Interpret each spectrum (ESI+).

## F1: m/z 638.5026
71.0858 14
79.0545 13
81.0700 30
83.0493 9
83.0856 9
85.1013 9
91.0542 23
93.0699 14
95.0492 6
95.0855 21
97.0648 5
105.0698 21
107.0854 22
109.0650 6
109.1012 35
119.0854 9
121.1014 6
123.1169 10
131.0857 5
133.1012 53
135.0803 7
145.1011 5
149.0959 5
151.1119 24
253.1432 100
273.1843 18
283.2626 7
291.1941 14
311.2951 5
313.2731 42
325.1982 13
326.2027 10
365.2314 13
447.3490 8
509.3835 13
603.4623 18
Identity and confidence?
Assigned ions: 313.2731 C19H37O3+, 253.1432 C14H21O4+, 133.1012 C10H13+, 109.1012 C8H13+. C37H68NO7+; most likely C37H64O7 as [M+NH4]+. No structure assigned. Confidence 0.98. Retention time: 13.9 min.

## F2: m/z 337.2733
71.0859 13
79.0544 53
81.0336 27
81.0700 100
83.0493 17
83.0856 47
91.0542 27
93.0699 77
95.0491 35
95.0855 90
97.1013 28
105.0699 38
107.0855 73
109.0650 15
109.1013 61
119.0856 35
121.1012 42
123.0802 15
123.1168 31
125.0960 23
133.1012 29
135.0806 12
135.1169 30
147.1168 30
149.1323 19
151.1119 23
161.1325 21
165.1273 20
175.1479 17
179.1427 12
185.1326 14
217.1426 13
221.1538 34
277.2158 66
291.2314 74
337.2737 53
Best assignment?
Assigned ions: 107.0855 C8H11+, 95.0855 C7H11+, 93.0699 C7H9+, 81.0700 C6H9+. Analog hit: FA 18:3;O | [M+H]+ | delta +42.0470 | +C3H6. That gives C21H36O3 ([M+H]+). Suggests C3H6 more (longer chain). The scaffold is a hypothesis. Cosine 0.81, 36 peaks. Retention time: 14.0 min.

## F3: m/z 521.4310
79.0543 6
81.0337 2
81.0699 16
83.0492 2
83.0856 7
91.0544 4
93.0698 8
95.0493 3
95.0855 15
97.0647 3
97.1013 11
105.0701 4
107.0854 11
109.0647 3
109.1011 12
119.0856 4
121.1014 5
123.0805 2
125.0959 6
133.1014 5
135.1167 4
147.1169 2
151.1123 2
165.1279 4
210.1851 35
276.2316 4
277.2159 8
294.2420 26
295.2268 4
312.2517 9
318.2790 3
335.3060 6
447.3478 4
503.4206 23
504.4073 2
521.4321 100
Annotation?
Assigned ions: 503.4206 C31H55N2O3+, 294.2420 C18H32NO2+, 210.1851 C13H24NO+. C31H57N2O4+; most likely C31H56N2O4 as [M+H]+. No structure assigned. Confidence 0.76. Retention time: 14.1 min.

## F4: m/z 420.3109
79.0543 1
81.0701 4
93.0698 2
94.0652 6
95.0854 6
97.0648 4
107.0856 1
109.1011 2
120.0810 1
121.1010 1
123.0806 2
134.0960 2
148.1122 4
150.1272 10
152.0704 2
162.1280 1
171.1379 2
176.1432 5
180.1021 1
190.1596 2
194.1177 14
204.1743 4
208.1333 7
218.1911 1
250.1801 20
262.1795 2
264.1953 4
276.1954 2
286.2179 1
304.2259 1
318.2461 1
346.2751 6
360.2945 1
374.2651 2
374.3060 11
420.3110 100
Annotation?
Peaks explained: 374.3060 C24H40NO2+, 250.1801 C15H24NO2+, 194.1177 C11H16NO2+, 150.1272 C10H16N+. Ion formula C25H42NO4+; adduct and structure open. Confidence 0.99. Retention time: 14.2 min.

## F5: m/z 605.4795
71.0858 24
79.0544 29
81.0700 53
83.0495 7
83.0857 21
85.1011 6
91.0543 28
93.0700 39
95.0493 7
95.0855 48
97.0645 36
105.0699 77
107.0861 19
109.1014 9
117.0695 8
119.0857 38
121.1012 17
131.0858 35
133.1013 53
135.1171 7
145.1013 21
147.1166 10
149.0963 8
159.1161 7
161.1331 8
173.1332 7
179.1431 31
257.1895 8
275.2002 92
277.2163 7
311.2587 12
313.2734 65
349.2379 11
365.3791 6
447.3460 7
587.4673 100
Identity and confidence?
Assigned ions: 587.4673 C37H63O5+, 275.2002 C18H27O2+, 105.0699 C8H9+. Ion formula C37H65O6+; adduct and structure open. Confidence 0.92. Retention time: 14.4 min.

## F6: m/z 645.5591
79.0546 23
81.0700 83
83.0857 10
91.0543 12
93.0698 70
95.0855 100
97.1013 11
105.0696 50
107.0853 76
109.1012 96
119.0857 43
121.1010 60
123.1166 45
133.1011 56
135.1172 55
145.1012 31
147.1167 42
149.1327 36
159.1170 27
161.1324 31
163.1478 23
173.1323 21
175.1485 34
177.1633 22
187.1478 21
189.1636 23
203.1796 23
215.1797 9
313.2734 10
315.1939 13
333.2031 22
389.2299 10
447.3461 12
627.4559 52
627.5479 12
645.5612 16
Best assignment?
Assigned ions: 109.1012 C8H13+, 95.0855 C7H11+. Formula only (level 4): ion C45H73O2+; adduct uncertain. Retention time: 14.5 min.

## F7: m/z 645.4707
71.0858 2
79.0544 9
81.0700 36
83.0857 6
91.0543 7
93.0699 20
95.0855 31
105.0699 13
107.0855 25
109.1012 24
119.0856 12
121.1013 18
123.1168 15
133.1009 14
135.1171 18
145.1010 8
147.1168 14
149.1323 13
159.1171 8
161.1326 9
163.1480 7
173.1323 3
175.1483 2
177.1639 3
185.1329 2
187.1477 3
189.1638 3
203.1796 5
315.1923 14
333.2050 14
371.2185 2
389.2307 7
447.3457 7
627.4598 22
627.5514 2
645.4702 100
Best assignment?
Fragment formulas: 95.0855 C7H11+, 81.0700 C6H9+. C37H66NaO7+; most likely C37H66O7 as [M+Na]+. No structure assigned. Confidence 0.97. Retention time: 14.5 min.
Chance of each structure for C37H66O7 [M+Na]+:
- Bullatacin, CCCCCCCCCCC(O)C1CCC(C2CCC(C(O)CCCCCCCCCCC(O)CC3=CC(C)OC3=O)O2)O1, p=0.08
- Squamostatin-D, CCCCCCCCCCC(O)C1CCC(C(O)CCC(O)C2CCC(CCCCCCCCCC3=CC(C)OC3=O)O2)O1, p=0.07
- Bullatacinone, CCCCCCCCCCC(O)C1CCC(C2CCC(C(O)CCCCCCCCCCC3CC(CC(C)=O)C(=O)O3)O2)O1, p=0.05
- CCCCCCCCCCCCC(O)C1CCC(C(O)CC(O)CCCCCCCCCC(=O)CCC2=CC(C)OC2=O)O1, p=0.05
- 4-Deoxygigantecin, CCCCCCCCCCCCC(O)C1CCC(C(O)CCC(O)C2CCC(CCCCCCCC3=CC(C)OC3=O)O2)O1, p=0.05
- not listed, p=0.70

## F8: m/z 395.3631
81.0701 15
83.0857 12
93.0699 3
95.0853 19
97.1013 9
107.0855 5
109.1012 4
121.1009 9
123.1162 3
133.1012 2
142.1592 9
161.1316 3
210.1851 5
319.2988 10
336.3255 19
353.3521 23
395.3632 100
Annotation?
Assigned ions: 353.3521 C22H45N2O+, 336.3255 C22H42NO+, 95.0853 C7H11+. Ion formula C24H47N2O2+; adduct and structure open. Confidence 0.95. Retention time: 14.6 min.

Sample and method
Sample origin: Solanum lycopersicum
Mass spectrometer: Q Exactive
Sample metadata: material: Roots; method: Scherzo column, positive ESI, Q Exactive; extract: methanol-water (1:1)
Dataset: Tomato Endophyte Positive Mode
